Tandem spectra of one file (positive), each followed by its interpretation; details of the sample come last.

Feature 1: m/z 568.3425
>25%: 184.075,568.339 [C30H51NO7P+ (precursor)]
5-25%: 125.001 [C2H6O4P+],146.982,566.323
<5%: 507.244
ID: Composition C30H51NO7P+; not identified further. Likely class: Glycerophospholipids. RT 7.2 min.

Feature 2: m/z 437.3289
>25%: 299.260 [C18H35O3+],383.294 [C26H39O2+ (loss of 3 H2O)],401.309 [C26H41O3+ (loss of 2 H2O)]
5-25%: 119.083,199.152,211.152,213.164 [C16H21+],264.271,268.266,275.209,300.258,319.243 [C24H31+],384.296,422.270
ID: Composition C26H45O5+; not identified further. Likely class: Steroids and steroid derivatives. RT 7.2 min.
Possible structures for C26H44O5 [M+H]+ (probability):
CCOC(=O)CCC(C)C1CCC2C3C(O)CC4CC(O)CCC4(C)C3CC(O)C12C: 20%
CCC1C(O)C2C(CC(O)C3(C)C(C(C)CCC(=O)O)CCC23)C2(C)CCC(O)CC12: 10%
CCC1C(O)C2C3CCC(C(C)CCC(=O)O)C3(C)CC(O)C2C2(C)CCC(O)CC12: 8%
CCC1C(O)C2C(CCC3(C)C2CC(O)C3C(C)CCC(=O)O)C2(C)CCC(O)CC12: 6%
something else: 56%

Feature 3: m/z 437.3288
>25%: 299.261 [C18H35O3+],383.295 [C26H39O2+ (loss of 3 H2O)],384.300,401.306 [C26H41O3+ (loss of 2 H2O)]
5-25%: 121.100 [C9H13+],147.118 [C11H15+],173.025,199.151 [C15H19+],264.273,282.287,337.254 [C24H33O+],402.307,418.269,422.287
ID: Composition C26H45O5+; not identified further. Likely class: Steroids and steroid derivatives. RT 7.2 min.
Possible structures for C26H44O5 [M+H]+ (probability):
CC(CCCCC(=O)O)C1CCC2C3C(O)C(O)C4CC(O)CCC4(C)C3CCC12C: 10%
CCC1C(O)C2C3CCC(C(C)CCC(=O)O)C3(C)CC(O)C2C2(C)CCC(O)CC12: 10%
CCC1C(O)C2C(CC(O)C3(C)C(C(C)CCC(=O)O)CCC23)C2(C)CCC(O)CC12: 8%
CCC1C(O)C2C(CCC3(C)C2CC(O)C3C(C)CCC(=O)O)C2(C)CCC(O)CC12: 6%
CCOC(=O)CCC(C)C1CCC2C3C(O)CC4CC(O)CCC4(C)C3CC(O)C12C: 5%
something else: 61%

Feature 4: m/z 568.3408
>25%: 184.074,568.341 [C30H51NO7P+ (precursor)]
5-25%: 125.001 [C2H6O4P+],185.079,566.324
<5%: 86.094,103.909,119.089,132.094,146.985 [C4H4O4P+],161.136,293.087,507.258,548.324
ID: Composition C30H51NO7P+; not identified further. Likely class: Glycerophospholipids. RT 7.2 min.

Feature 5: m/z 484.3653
>25%: 484.365 [C27H50NO6+ (precursor)]
5-25%: 85.028 [C4H5O2+],277.216 [C18H29O2+],303.257 [C17H35O4+],482.332
<5%: 111.080 [C7H11O+],135.117 [C10H15+],144.104 [C7H14NO2+],147.117 [C11H15+],175.148 [C13H19+],184.071,311.265,361.243,379.250
ID: CAR 20:2;O2, C27H49NO6, [M+H]+; acylcarnitine by its class-specific fragments. RT 7.3 min.

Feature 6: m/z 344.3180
>25%: 282.281 [C18H36NO+ (loss of C2H6O2)],300.290 [C18H38NO2+ (loss of C2H4O)],344.320 [C20H42NO3+ (precursor)]
5-25%: 88.075 [C4H10NO+],270.281 [C17H36NO+ (loss of C3H6O2)],326.308 [C20H40NO2+ (loss of H2O)]
<5%: 95.084 [C7H11+],97.102 [C7H13+],264.224,264.271 [C18H34N+ (loss of C2H8O3)],283.281,301.294,327.305,342.684
ID: Composition C20H42NO3+; not identified further. RT 7.4 min.

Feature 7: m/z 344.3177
>25%: 300.290 [C18H38NO2+ (loss of C2H4O)],344.317 [C20H42NO3+ (precursor)]
5-25%: 88.075 [C4H10NO+],282.282 [C18H36NO+ (loss of C2H6O2)],301.295
<5%: 252.271 [C17H34N+ (loss of C3H8O3)],254.289,264.273 [C18H34N+ (loss of C2H8O3)],268.230,270.278 [C17H36NO+ (loss of C3H6O2)],283.284,302.295,326.307 [C20H40NO2+ (loss of H2O)],342.379
ID: Likely formula C20H41NO3 ([M+H]+, ion C20H42NO3+). RT 7.4 min.
Possible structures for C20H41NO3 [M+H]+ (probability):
4-(hydroxymethyl)-2-methyl-6-tetradecyl-1,3-oxazinan-5-ol, CCCCCCCCCCCCCCC1OC(C)NC(CO)C1O: 10%
something else: 90%

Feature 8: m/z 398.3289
>25%: 85.028 [C4H5O2+],398.329 [C23H44NO4+ (precursor)]
<5%: 81.069,95.085,97.101,121.101 [C9H13+],135.117 [C10H15+],144.103 [C7H14NO2+],147.116,219.209 [C16H27+],237.225 [C16H29O+],339.255 [C20H35O4+ (loss of C3H9N)],381.274,396.317
ID: Likely formula C23H44NO4 ([M]+, ion C23H44NO4+). Likely class: Fatty Acyls. RT 7.4 min.

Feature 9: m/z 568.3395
>25%: 184.074 [C5H15NO4P+],568.341 [C30H51NO7P+ (precursor)]
5-25%: 86.097 [C5H12N+],104.108 [C5H14NO+],125.000 [C2H6O4P+],137.135 [C10H17+],162.114 [C7H16NO3+],174.071,185.078,313.274 [C19H37O3+],507.248,508.252,566.321,566.374
ID: LPC 22:6, C30H50NO7P, [M+H]+; lysophosphatidylcholine by its class-specific fragments. RT 7.4 min.

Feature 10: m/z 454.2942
>25%: 313.276 [C19H37O3+]
5-25%: 282.280 [C18H36NO+],314.279,454.289
<5%: 83.084,239.241 [C16H31O+],257.250,311.263,383.295,436.283,452.292
ID: lysophosphatidylethanolamine; LPE 16:0; C21H44NO7P; [M+H]+. RT 7.4 min.

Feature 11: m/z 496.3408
>25%: 184.075,496.341 [C24H51NO7P+ (precursor)]
5-25%: 125.001 [C2H6O4P+],185.079
<5%: 313.276
ID: Composition C24H51NO7P+; not identified further. RT 7.4 min.

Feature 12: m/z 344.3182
>25%: 300.292 [C18H38NO2+ (loss of C2H4O)],344.318 [C20H42NO3+ (precursor)]
5-25%: 88.075 [C4H10NO+],282.282 [C18H36NO+ (loss of C2H6O2)],301.296
<5%: 95.085,252.271 [C17H34N+ (loss of C3H8O3)],254.287,264.271 [C18H34N+ (loss of C2H8O3)],268.229,270.282 [C17H36NO+ (loss of C3H6O2)],283.283,326.306
ID: Likely formula C20H41NO3 ([M+H]+, ion C20H42NO3+). RT 7.4 min.
Possible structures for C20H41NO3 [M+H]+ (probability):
4-(hydroxymethyl)-2-methyl-6-tetradecyl-1,3-oxazinan-5-ol, CCCCCCCCCCCCCCC1OC(C)NC(CO)C1O: 10%
something else: 90%

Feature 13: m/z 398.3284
>25%: 85.028 [C4H5O2+],398.328 [C23H44NO4+ (precursor)]
<5%: 86.033,121.101,135.116,144.103 [C7H14NO2+],145.108,219.213,237.222 [C16H29O+],269.180,339.256 [C20H35O4+ (loss of C3H9N)],382.303
ID: Likely formula C23H44NO4 ([M]+, ion C23H44NO4+). Likely class: Fatty Acyls. RT 7.4 min.

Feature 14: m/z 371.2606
>25%: 371.260 [C24H35O3+ (precursor)]
5-25%: 235.171 [C15H23O2+]
<5%: 95.085 [C7H11+],119.086 [C9H11+],121.102 [C9H13+],135.113,149.097 [C10H13O+],161.098 [C11H13O+],163.112 [C11H15O+],175.115 [C12H15O+],215.145 [C15H19O+],217.161 [C15H21O+],236.175,353.251 [C24H33O2+ (loss of H2O)]
ID: Composition C24H35O3+; not identified further. Likely class: Steroids and steroid derivatives. Possibly formed in the source. RT 7.4 min.

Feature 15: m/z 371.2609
>25%: 371.260 [C24H35O3+ (precursor)]
5-25%: 135.118 [C10H15+],163.115,217.162,235.173 [C15H23O2+],335.237 [C24H31O+ (loss of 2 H2O)],353.256
<5%: 119.086 [C9H11+],133.100,159.118 [C12H15+],175.113 [C12H15O+],175.153,313.214,354.251
ID: Composition C24H35O3+; not identified further. RT 7.4 min.

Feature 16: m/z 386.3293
>25%: 85.028 [C4H5O2+],386.328 [C22H44NO4+ (precursor)]
5-25%: 84.081 [C5H10N+],144.104 [C7H14NO2+],219.115,225.224 [C15H29O+],243.233 [C15H31O2+],294.285,327.253 [C19H35O4+ (loss of C3H9N)],384.336
<5%: 182.111,326.242,352.300,384.436
ID: Level 3: CAR 15:0 | C22H43NO4 | [M+H]+. RT 7.4 min.

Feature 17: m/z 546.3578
>25%: 184.075,546.355 [C28H53NO7P+ (precursor)]
5-25%: 104.106 [C5H14NO+],125.001 [C2H6O4P+],544.340
<5%: 86.095,185.076,363.297,543.266,543.325
ID: Fragments are those of a lysophosphatidylcholine. Mass fits LPC 20:3, C28H52NO7P, as [M+H]+. RT 7.5 min.

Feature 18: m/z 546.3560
>25%: 184.074 [C5H15NO4P+],546.357 [C28H53NO7P+ (precursor)]
5-25%: 185.080,544.342
<5%: 86.094,104.107 [C5H14NO+],124.999 [C2H6O4P+],363.291,526.343
ID: lysophosphatidylcholine; LPC 20:3; C28H52NO7P; [M+H]+. RT 7.5 min.

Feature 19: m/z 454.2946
>25%: 313.276 [C19H37O3+],436.283 [C21H43NO6P+ (loss of H2O)],454.294 [C21H45NO7P+ (precursor)]
5-25%: 216.066,282.281 [C18H36NO+],314.280,393.243 [C19H38O6P+ (loss of C2H7NO)]
<5%: 437.288
ID: Fragments are those of a lysophosphatidylethanolamine. Mass fits LPE 16:0, C21H44NO7P, as [M+H]+. RT 7.5 min.

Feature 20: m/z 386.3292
>25%: 386.328 [C22H44NO4+ (precursor)]
5-25%: 85.027 [C4H5O2+],126.027
<5%: 133.062,136.928,187.143,203.194,213.176,228.976,247.170,267.206,327.250,367.297,384.242
ID: acylcarnitine; CAR 15:0; C22H43NO4; [M+H]+. RT 7.5 min.

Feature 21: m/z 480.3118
>25%: 339.292 [C21H39O3+]
5-25%: 340.294,478.289,480.314 [C23H47NO7P+ (precursor)]
<5%: 109.103,216.065,299.273,308.303,339.240,341.296
ID: Level 3: LPE 18:1 | C23H46NO7P | [M+H]+. RT 7.6 min.

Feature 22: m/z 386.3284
>25%: 386.327 [C22H44NO4+ (precursor)]
5-25%: 85.028 [C4H5O2+],126.023,144.104 [C7H14NO2+]
<5%: 129.076,161.139,197.051,221.136,225.174,226.227,230.106,294.036,384.203,384.348
ID: acylcarnitine; CAR 15:0; C22H43NO4; [M+H]+. RT 7.6 min.

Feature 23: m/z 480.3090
>25%: 339.291 [C21H39O3+]
5-25%: 340.294,480.309 [C23H47NO7P+ (precursor)]
<5%: 308.293
ID: Level 3: LPE 18:1 | C23H46NO7P | [M+H]+. RT 7.6 min.

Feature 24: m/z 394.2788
>25%: 81.070 [C6H9+],95.084 [C7H11+],121.103 [C9H13+],122.026 [C3H8NO2S+],123.116 [C9H15+],135.118 [C10H15+],137.134 [C10H17+],149.133 [C11H17+],163.146,177.165 [C13H21+],191.182 [C14H23+],205.197 [C15H25+],273.260,394.280 [C23H40NO2S+ (precursor)]
ID: Likely formula C23H39NO2S ([M+H]+, ion C23H40NO2S+). Likely class: Prenol lipids. RT 7.7 min.
Possible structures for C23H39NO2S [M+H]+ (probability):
S-geranylgeranyl-cysteine, CC(C)=CCCC(C)=CCCC(C)=CCCC(C)=CCSCC(N)C(=O)O: 45%
CC(C)=CCCC(C)=CCC(C=C(C)CCC=C(C)C)SCC(N)C(=O)O: 6%
CC(C)=CCCC(C)=CCCC(C)=CCCC(C)=CCNC(CS)C(=O)O: 6%
something else: 43%

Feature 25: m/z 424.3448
>25%: 424.345 [C25H46NO4+ (precursor)]
5-25%: 85.028 [C4H5O2+]
<5%: 83.085 [C6H11+],144.102 [C7H14NO2+],405.351
ID: Composition C25H46NO4+; not identified further. RT 7.7 min.

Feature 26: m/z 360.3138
>25%: 264.271 [C18H34N+ (loss of C2H8O4)],282.281 [C18H36NO+ (loss of C2H6O3)],342.301 [C20H40NO3+ (loss of H2O)],360.313 [C20H42NO4+ (precursor)]
5-25%: 102.056 [C4H8NO2+],252.271 [C17H34N+],265.268,283.286,300.290 [C18H38NO2+ (loss of C2H4O2)],306.280 [C20H36NO+ (loss of 3 H2O)],324.293 [C20H38NO2+ (loss of 2 H2O)],343.304
<5%: 254.282,294.279 [C19H36NO+ (loss of CH6O3)]
ID: C20H41NO4, [M+H]+: Cer 20:0;O3 or an isomer (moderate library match). Sum composition; the individual chains are not resolved. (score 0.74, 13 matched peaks). RT 7.7 min.

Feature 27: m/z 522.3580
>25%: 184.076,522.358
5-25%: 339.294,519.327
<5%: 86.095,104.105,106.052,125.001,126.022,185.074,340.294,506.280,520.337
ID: Composition C26H53NO7P+; not identified further. Likely class: Glycerophospholipids. RT 7.7 min.

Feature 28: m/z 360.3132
>25%: 264.271 [C18H34N+ (loss of C2H8O4)],282.282 [C18H36NO+ (loss of C2H6O3)],324.293 [C20H38NO2+ (loss of 2 H2O)],342.302 [C20H40NO3+ (loss of H2O)],360.314 [C20H42NO4+ (precursor)]
5-25%: 102.056 [C4H8NO2+],252.272 [C17H34N+],265.257 [C18H33O+ (loss of C2H9NO3)],283.284,300.290 [C18H38NO2+ (loss of C2H4O2)],306.289,342.260,343.306
<5%: 254.288 [C17H36N+]
ID: [M+H]+ of C20H41NO4. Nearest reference: Cer 20:0;O3; the fit is partial. Only the total of carbons and double bonds is known. Class: ceramide. RT 7.7 min.

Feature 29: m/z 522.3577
>25%: 184.075,522.357 [C26H53NO7P+ (precursor)]
5-25%: 125.001 [C2H6O4P+],339.290 [C21H39O3+],519.330
<5%: 86.095,88.039,155.012,185.080,419.259,460.258,520.341
ID: Composition C26H53NO7P+; not identified further. Likely class: Glycerophospholipids. RT 7.7 min.

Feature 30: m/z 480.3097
>25%: 339.291 [C21H39O3+],480.310 [C23H47NO7P+ (precursor)]
5-25%: 308.296 [C20H38NO+],340.294,462.299 [C23H45NO6P+ (loss of H2O)],463.302
<5%: 95.084,155.014,216.064,265.252,309.303,341.300,419.258 [C21H40O6P+ (loss of C2H7NO)]
ID: lysophosphatidylethanolamine; LPE 18:1; C23H46NO7P; [M+H]+. RT 7.7 min.

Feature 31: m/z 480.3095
>25%: 339.291 [C21H39O3+],480.309 [C23H47NO7P+ (precursor)]
5-25%: 308.297 [C20H38NO+],340.296,462.298 [C23H45NO6P+ (loss of H2O)]
<5%: 184.074,216.065,265.254,309.302,419.255 [C21H40O6P+ (loss of C2H7NO)],463.302
ID: Fragments are those of a lysophosphatidylethanolamine. Mass fits LPE 18:1, C23H46NO7P, as [M+H]+. RT 7.8 min.

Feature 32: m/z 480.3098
>25%: 339.291 [C21H39O3+],480.310 [C23H47NO7P+ (precursor)]
5-25%: 104.108 [C5H14NO+],125.001 [C2H6O4P+],184.076,308.297 [C20H38NO+],340.294,419.256 [C21H40O6P+ (loss of C2H7NO)],462.297 [C23H45NO6P+ (loss of H2O)]
<5%: 86.096,135.120,155.012,216.064,463.297
ID: Composition C23H47NO7P+; not identified further. Likely class: Glycerophospholipids. RT 7.8 min.

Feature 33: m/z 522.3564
>25%: 184.075,522.356 [C26H53NO7P+ (precursor)]
5-25%: 104.107 [C5H14NO+],125.001 [C2H6O4P+]
<5%: 185.079,339.291 [C21H39O3+],504.347 [C26H51NO6P+ (loss of H2O)],505.353
ID: LPC 18:1, C26H52NO7P, [M+H]+; lysophosphatidylcholine by its class-specific fragments. RT 7.8 min.

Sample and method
Source: Mus musculus
Mass spectrometer: maXis
Extract: ethanol-water (9:1)
Antibiotics: none
Health: NASH, obese, no b or t cells
Strain: C57Bl/6
Time: 6 months
Treatment: high-fat diet
Method: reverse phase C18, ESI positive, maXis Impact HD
Material: feces
Dataset: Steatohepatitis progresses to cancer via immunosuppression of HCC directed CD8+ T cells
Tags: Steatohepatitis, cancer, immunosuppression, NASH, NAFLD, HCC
